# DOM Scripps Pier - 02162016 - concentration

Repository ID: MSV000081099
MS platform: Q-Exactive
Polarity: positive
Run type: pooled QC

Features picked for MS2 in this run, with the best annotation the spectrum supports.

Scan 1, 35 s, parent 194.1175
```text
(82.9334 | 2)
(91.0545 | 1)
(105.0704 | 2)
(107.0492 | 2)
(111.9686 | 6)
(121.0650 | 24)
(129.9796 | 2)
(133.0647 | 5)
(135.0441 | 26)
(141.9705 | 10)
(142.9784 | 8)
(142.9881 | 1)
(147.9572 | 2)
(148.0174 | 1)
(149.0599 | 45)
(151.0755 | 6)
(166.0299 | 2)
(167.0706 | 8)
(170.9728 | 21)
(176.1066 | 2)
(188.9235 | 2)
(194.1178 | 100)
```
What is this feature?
Ion formula C11H16NO2+; adduct and structure open. Confidence 1.00.
Peak assignments: 105.0704 C8H9+ loss of C3H7NO2; 107.0492 C7H7O+ loss of C4H9NO; 121.0650 C8H9O+ loss of C3H7NO; 133.0647 C9H9O+ loss of C2H7NO; 135.0441 C8H7O2+ loss of C3H9N; 149.0599 C9H9O2+ loss of C2H7N; 151.0755 C9H11O2+ loss of C2H5N; 176.1066 C11H14NO+ loss of H2O; 194.1178 C11H16NO2+ precursor

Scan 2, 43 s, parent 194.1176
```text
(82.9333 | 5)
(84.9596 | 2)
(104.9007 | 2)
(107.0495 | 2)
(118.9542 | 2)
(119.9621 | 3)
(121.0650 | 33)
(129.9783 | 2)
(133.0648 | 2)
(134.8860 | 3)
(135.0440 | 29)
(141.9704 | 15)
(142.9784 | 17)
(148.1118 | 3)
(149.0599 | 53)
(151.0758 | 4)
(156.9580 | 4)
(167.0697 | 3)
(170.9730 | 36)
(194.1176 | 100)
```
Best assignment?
Ion formula C11H16NO2+; adduct and structure open. Confidence 1.00.
Peak assignments: 107.0495 C7H7O+ loss of C4H9NO; 121.0650 C8H9O+ loss of C3H7NO; 133.0648 C9H9O+ loss of C2H7NO; 135.0440 C8H7O2+ loss of C3H9N; 148.1118 C10H14N+ loss of CH2O2; 149.0599 C9H9O2+ loss of C2H7N; 151.0758 C9H11O2+ loss of C2H5N; 194.1176 C11H16NO2+ precursor

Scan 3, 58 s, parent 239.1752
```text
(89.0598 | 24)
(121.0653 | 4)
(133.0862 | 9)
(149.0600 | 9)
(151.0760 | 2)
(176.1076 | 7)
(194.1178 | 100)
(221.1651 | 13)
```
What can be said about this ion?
Likely formula C13H22N2O2 ([M+H]+, ion C13H23N2O2+). Confidence 0.98.
Peak assignments: 176.1076 C11H14NO+ loss of C2H9NO; 194.1178 C11H16NO2+ loss of C2H7N; 221.1651 C13H21N2O+ loss of H2O
Chance of each structure for C13H22N2O2 [M+H]+: CN(C)Cc1cc(CO)cc(CN(C)C)c1O (in silico): 0.08; 2,6-bis[(dimethylamino)methyl]-4-methoxyphenol, COc1cc(CN(C)C)c(O)c(CN(C)C)c1: 0.06; CN(C)Cc1cc(CO)c(O)c(CN(C)C)c1 (in silico): 0.05; other: 0.81

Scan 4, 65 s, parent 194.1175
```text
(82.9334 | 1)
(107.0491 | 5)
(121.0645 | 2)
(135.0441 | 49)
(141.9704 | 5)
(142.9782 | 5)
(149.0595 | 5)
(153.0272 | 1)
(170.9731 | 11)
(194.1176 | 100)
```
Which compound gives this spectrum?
Ion formula C11H16NO2+; adduct and structure open. Confidence 0.99.
Peak assignments: 107.0491 C7H7O+ loss of C4H9NO; 121.0645 C8H9O+ loss of C3H7NO; 135.0441 C8H7O2+ loss of C3H9N; 149.0595 C9H9O2+ loss of C2H7N; 194.1176 C11H16NO2+ precursor

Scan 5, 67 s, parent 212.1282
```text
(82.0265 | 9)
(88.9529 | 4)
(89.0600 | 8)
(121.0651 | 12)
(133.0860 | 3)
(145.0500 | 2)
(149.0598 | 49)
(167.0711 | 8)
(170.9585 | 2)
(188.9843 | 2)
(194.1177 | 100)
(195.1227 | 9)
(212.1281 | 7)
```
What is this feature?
Likely formula C11H17NO3 ([M+H]+, ion C11H18NO3+). Confidence 0.87.
Peak assignments: 121.0651 C8H9O+ loss of C3H9NO2; 149.0598 C9H9O2+ loss of C2H9NO; 167.0711 C9H11O3+ loss of C2H7N; 194.1177 C11H16NO2+ loss of H2O; 212.1281 C11H18NO3+ precursor
